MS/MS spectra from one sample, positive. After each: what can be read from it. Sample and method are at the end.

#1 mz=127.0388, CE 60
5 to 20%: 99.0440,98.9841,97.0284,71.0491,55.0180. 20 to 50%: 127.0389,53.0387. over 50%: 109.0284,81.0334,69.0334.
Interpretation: Peaks explained: 109.0284 C6H5O2+, 81.0334 C5H5O+. The ion is C6H7O3+. Estimated probability 1.00. Eluted at 38 s.

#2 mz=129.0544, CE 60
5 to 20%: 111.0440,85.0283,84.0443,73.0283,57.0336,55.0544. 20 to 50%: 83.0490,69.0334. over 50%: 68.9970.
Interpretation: The ion is C6H9O3+. Possibly formed in the source. Estimated probability 1.00. Eluted at 37 s.

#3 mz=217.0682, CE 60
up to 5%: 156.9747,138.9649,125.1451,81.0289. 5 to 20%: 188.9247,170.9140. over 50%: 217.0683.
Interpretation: No confident match or formula. Eluted at 49 s.

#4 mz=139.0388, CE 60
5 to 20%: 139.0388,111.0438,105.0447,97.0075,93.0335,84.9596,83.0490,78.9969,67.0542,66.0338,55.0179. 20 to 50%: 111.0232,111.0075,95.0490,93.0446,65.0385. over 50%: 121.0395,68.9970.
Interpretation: The ion is C7H7O3+. Possibly formed in the source. Estimated probability 0.99. Eluted at 40 s.

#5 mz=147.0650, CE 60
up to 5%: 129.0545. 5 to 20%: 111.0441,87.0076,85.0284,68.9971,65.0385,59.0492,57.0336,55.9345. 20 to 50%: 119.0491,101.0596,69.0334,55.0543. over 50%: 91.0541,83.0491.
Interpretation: The ion is C6H11O4+. Possibly formed in the source. Estimated probability 1.00. Eluted at 50 s.

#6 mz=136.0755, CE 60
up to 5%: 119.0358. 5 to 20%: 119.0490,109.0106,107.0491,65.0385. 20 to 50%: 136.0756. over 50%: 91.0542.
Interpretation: The ion is C8H10NO+. Class: Phenols. Possibly formed in the source. Estimated probability 1.00. Eluted at 42 s.

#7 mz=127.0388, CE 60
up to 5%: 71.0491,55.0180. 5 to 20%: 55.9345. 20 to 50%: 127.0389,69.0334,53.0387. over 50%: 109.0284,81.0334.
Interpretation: The ion is C6H7O3+. Class: Organooxygen compounds. Estimated probability 1.00. Eluted at 11 s.

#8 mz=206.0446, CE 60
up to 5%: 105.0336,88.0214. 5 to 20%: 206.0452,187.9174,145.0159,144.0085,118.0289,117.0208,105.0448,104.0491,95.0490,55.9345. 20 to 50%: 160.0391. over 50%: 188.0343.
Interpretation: C10H8NO4+; most likely C10H7NO4 as [M+H]+. No structure assigned. Estimated probability 0.96. Eluted at 17 s.

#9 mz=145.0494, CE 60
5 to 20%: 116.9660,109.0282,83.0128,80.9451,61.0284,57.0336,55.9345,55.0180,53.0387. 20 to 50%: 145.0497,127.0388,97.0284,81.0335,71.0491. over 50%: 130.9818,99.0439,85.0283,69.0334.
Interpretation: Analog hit: 1,6-anhydro-b-glucose | OC1C2COC(O2)C(O)C1O | [M+H]+ | delta -18.0106 | -H2O. That gives C6H9O4+. The formula is firmer than the structure. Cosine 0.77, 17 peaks. Eluted at 50 s.

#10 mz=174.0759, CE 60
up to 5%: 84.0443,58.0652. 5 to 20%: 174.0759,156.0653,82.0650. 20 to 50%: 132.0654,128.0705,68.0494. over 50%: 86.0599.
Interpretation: [M+H]+, C7H11NO4, CC(=O)N1CC(O)CC1C(=O)O, Oxaceprol [level 2]. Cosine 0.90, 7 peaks. Eluted at 41 s.

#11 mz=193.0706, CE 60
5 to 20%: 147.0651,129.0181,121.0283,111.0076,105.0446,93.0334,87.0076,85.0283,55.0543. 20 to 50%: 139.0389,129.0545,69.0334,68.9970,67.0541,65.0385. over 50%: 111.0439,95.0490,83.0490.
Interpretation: Level 2: Quinic acid | C7H12O6 | [M+H]+ | O=C(O)C1(O)CC(O)C(O)C(O)C1. Class: Organooxygen compounds. Eluted at 39 s.

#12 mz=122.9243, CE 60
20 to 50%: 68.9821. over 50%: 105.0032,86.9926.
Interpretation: No annotation. Eluted at 27 s.

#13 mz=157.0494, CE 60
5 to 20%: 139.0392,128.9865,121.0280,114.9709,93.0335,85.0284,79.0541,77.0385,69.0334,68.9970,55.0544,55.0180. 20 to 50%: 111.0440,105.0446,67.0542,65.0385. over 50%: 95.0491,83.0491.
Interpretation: Main product ions: 95.0491 C6H7O+, 83.0491 C5H7O+. The ion is C7H9O4+. Possibly formed in the source. Estimated probability 1.00. Eluted at 49 s.

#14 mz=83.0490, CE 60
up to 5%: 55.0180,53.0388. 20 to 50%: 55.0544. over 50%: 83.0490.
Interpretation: The ion is C5H7O+. Estimated probability 1.00. Eluted at 50 s.

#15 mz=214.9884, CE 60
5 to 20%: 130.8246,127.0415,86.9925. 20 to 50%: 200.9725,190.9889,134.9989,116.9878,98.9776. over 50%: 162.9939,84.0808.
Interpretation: Unassigned. Eluted at 26 s.

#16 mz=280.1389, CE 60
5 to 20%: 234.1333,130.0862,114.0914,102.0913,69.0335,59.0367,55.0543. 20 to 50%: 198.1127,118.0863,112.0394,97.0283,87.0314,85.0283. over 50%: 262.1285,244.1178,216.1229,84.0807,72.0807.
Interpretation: Fragment formulas: 262.1285 C11H20NO6+, 244.1178 C11H18NO5+, 216.1229 C10H18NO4+, 118.0863 C5H12NO2+, 84.0807 C5H10N+, 72.0807 C4H10N+. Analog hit: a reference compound | CC(C)(C)C(N)C(=O)OCC(=O)C(O)C(O)C(O)CO | [M+H]+ | delta -14.0157 | -CH2. Likely C11H21NO7, observed as [M+H]+. The link is tentative. Eluted at 41 s.

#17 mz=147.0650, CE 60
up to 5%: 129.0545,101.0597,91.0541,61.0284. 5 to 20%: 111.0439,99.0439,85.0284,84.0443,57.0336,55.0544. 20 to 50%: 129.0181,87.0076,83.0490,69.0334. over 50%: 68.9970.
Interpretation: The ion is C6H11O4+. Possibly formed in the source. Estimated probability 1.00. Eluted at 40 s.

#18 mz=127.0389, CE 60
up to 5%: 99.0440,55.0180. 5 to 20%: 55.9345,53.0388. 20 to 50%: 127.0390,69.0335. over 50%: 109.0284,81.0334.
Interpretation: Peaks explained: 109.0284 C6H5O2+, 81.0334 C5H5O+, 69.0335 C4H5O+, 53.0388 C4H5+. The ion is C6H7O3+. Estimated probability 1.00. Eluted at 20 s.

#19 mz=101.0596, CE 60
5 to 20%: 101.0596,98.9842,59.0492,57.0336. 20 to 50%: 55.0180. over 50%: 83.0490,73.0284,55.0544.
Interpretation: The ion is C5H9O2+. Estimated probability 1.00. Eluted at 49 s.

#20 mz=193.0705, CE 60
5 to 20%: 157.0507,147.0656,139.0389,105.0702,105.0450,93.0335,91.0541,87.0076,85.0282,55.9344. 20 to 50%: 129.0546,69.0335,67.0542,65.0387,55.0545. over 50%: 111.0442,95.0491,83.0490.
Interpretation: Neutral formula C7H12O6 ([M+H]+); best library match Quinic acid, SMILES O=C(O)C1(O)CC(O)C(O)C(O)C1. Belongs to Organic oxygen compounds / Organooxygen compounds. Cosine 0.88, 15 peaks. Eluted at 16 s.

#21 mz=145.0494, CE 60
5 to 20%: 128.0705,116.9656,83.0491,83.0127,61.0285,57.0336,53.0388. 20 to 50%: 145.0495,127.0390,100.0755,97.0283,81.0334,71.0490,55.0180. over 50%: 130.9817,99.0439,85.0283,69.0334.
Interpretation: The ion is C6H9O4+. Possibly formed in the source. Estimated probability 1.00. Eluted at 41 s.

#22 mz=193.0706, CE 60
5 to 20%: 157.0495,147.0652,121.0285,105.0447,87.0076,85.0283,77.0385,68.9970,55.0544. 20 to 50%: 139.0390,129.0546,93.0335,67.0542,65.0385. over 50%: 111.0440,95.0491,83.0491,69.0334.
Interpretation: Putatively Quinic acid (C7H12O6, [M+H]+): O=C(O)C1(O)CC(O)C(O)C(O)C1 Isomers are not excluded. Belongs to Organooxygen compounds. Eluted at 48 s.

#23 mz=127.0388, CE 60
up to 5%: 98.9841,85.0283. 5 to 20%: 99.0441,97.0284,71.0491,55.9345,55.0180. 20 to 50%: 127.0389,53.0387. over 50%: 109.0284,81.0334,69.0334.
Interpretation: Assigned ions: 109.0284 C6H5O2+, 99.0441 C5H7O2+, 81.0334 C5H5O+, 69.0334 C4H5O+, 55.0180 C3H3O+, 53.0387 C4H5+. The ion is C6H7O3+. Possibly formed in the source. Estimated probability 1.00. Eluted at 47 s.

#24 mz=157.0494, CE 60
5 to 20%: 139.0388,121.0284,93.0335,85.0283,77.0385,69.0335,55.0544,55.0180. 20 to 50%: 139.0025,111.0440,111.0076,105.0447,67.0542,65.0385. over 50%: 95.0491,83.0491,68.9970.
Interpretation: The ion is C7H9O4+. Possibly formed in the source. Estimated probability 1.00. Eluted at 40 s.

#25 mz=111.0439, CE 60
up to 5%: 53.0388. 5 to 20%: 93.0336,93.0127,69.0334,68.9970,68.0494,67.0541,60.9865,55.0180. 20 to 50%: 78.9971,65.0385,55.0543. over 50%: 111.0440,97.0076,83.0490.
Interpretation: Fragments: 83.0490 C5H7O+, 69.0334 C4H5O+, 68.9970 C3HO2+, 67.0541 C5H7+, 65.0385 C5H5+, 55.0543 C4H7+. The ion is C6H7O2+. Possibly formed in the source. Estimated probability 1.00. Eluted at 48 s.

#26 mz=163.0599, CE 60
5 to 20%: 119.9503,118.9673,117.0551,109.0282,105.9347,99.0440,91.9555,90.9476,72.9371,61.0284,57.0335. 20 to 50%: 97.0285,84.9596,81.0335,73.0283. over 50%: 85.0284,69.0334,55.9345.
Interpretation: The ion is C6H11O5+. Estimated probability 1.00. Eluted at 52 s.

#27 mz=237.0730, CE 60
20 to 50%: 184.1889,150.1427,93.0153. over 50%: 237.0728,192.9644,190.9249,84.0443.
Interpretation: No confident match or formula. Eluted at 46 s.

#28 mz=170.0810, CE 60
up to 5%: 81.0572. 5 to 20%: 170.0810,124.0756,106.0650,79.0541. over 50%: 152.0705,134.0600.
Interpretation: Level 2: pyridoxine | C8H11NO3 | [M+H]+ | Cc1ncc(CO)c(CO)c1O. Eluted at 40 s.

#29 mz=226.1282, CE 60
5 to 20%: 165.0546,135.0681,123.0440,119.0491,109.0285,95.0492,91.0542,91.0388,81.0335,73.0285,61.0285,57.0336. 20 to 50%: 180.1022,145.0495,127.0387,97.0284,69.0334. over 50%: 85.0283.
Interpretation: C8H20NO6+; most likely C8H16O6 as [M+NH4]+. No structure assigned. Class: Organooxygen compounds. Estimated probability 0.98. Eluted at 45 s.
Structure candidates for C8H16O6 [M+NH4]+, most likely first: Eleutheroside C, CCOC1OC(CO)C(O)C(O)C1O: 44%; 5-ethoxy-2-(hydroxymethyl)oxane-3,4,5-triol, CCOC1(O)COC(CO)C(O)C1O: 5%; other: 51%

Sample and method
Organism: Quercus ilex
MS platform: Thermo Q Exactive Orbitrap
Material: leaf
Time: day 12
Method: positive mode
Treatment: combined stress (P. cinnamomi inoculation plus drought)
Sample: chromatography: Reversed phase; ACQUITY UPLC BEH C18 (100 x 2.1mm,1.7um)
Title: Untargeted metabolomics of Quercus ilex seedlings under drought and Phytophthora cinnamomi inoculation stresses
